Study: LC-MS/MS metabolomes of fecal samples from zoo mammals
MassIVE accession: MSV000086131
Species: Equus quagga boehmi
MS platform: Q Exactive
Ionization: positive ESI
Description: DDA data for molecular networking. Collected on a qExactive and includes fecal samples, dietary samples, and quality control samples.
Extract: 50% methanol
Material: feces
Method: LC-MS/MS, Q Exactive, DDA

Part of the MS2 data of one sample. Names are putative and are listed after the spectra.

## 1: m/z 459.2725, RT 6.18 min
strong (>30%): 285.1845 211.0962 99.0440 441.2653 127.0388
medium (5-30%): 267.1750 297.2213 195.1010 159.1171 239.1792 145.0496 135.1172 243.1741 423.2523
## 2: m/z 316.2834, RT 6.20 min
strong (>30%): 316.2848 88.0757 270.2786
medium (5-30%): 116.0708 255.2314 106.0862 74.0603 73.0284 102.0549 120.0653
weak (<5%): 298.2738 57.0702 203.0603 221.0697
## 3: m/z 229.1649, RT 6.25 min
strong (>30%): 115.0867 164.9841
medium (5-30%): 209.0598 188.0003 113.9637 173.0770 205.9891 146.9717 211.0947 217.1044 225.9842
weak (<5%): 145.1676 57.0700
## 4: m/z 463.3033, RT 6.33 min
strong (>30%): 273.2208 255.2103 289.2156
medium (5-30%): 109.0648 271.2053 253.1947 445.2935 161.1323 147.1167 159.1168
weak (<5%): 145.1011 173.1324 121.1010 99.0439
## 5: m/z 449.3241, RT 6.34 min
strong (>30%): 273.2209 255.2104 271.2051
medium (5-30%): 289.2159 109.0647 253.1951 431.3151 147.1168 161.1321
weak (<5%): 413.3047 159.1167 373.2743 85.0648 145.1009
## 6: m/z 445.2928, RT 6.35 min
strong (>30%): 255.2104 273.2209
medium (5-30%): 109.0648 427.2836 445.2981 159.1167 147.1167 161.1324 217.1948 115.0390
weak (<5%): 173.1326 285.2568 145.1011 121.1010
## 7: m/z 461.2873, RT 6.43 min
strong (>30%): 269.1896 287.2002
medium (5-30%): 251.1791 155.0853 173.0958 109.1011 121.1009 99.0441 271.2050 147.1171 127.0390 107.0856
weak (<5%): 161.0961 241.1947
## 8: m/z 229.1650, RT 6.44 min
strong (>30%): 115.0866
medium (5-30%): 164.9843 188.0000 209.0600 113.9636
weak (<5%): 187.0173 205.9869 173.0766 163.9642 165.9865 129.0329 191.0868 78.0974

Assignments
1 (459.2725): Ion formula C27H39O6+; adduct and structure open.
Peak formulas, by exact mass: m/z 99.0440 C5H7O2+ | m/z 127.0388 C6H7O3+ | m/z 135.1172 C10H15+ | m/z 145.0496 C6H9O4+ | m/z 159.1171 C12H15+ | m/z 195.1010 C11H15O3+ | m/z 211.0962 C11H15O4+ | m/z 239.1792 C18H23+ | m/z 243.1741 C17H23O+ | m/z 267.1750 C19H23O+ | m/z 285.1845 C19H25O2+ | m/z 297.2213 C21H29O+ | m/z 423.2523 C27H35O4+
2 (316.2834): Ion C18H38NO3+, likely [M+H]+ of C18H37NO3; structure open. Likely class: Carboxylic acids and derivatives.
Structure candidates for C18H37NO3 [M+H]+, most likely first: 2-[2-hydroxyethyl(tetradecyl)amino]acetic acid, CCCCCCCCCCCCCCN(CCO)CC(=O)O (0.26) | CCCCCCCCCCCCCCNC(C(=O)O)C(C)O (0.04) | not listed (0.70)
Peak formulas, by exact mass: m/z 57.0702 C4H9+ | m/z 73.0284 C3H5O2+ | m/z 74.0603 C3H8NO+ | m/z 88.0757 C4H10NO+ | m/z 102.0549 C4H8NO2+ | m/z 106.0862 C4H12NO2+ | m/z 116.0708 C5H10NO2+ | m/z 120.0653 C4H10NO3+ | m/z 255.2314 C16H31O2+ | m/z 270.2786 C17H36NO+ | m/z 298.2738 C18H36NO2+ | m/z 316.2848 C18H38NO3+ (precursor)
3 (229.1649): Ion formula C10H21N4O2+; adduct and structure open.
Peak formulas, by exact mass: m/z 115.0867 C5H11N2O+
4 (463.3033): Ion formula C27H43O6+; adduct and structure open.
Peak formulas, by exact mass: m/z 109.0648 C7H9O+ | m/z 145.1011 C11H13+ | m/z 147.1167 C11H15+ | m/z 159.1168 C12H15+ | m/z 161.1323 C12H17+ | m/z 253.1947 C19H25+ | m/z 255.2103 C19H27+ | m/z 271.2053 C19H27O+ | m/z 273.2208 C19H29O+ | m/z 289.2156 C19H29O2+ | m/z 445.2935 C27H41O5+
5 (449.3241): Ion formula C27H45O5+; adduct and structure open.
Peak formulas, by exact mass: m/z 109.0647 C7H9O+ | m/z 147.1168 C11H15+ | m/z 159.1167 C12H15+ | m/z 161.1321 C12H17+ | m/z 255.2104 C19H27+ | m/z 271.2051 C19H27O+ | m/z 273.2209 C19H29O+ | m/z 289.2159 C19H29O2+ | m/z 373.2743 C24H37O3+ | m/z 413.3047 C27H41O3+ | m/z 431.3151 C27H43O4+
6 (445.2928): Ion formula C27H41O5+; adduct and structure open.
Peak formulas, by exact mass: m/z 109.0648 C7H9O+ | m/z 115.0390 C5H7O3+ | m/z 121.1010 C9H13+ | m/z 145.1011 C11H13+ | m/z 147.1167 C11H15+ | m/z 159.1167 C12H15+ | m/z 161.1324 C12H17+ | m/z 173.1326 C13H17+ | m/z 217.1948 C16H25+ | m/z 255.2104 C19H27+ | m/z 273.2209 C19H29O+ | m/z 285.2568 C21H33+ | m/z 427.2836 C27H39O4+ | m/z 445.2981 C27H41O5+ (precursor)
7 (461.2873): Ion formula C27H41O6+; adduct and structure open.
Peak formulas, by exact mass: m/z 99.0441 C5H7O2+ | m/z 107.0856 C8H11+ | m/z 109.1011 C8H13+ | m/z 121.1009 C9H13+ | m/z 127.0390 C6H7O3+ | m/z 147.1171 C11H15+ | m/z 155.0853 C12H11+ | m/z 161.0961 C11H13O+ | m/z 173.0958 C12H13O+ | m/z 241.1947 C18H25+ | m/z 251.1791 C19H23+ | m/z 269.1896 C19H25O+ | m/z 271.2050 C19H27O+ | m/z 287.2002 C19H27O2+
8 (229.1650): Ion formula C10H21N4O2+; adduct and structure open.
Peak formulas, by exact mass: m/z 115.0866 C5H11N2O+
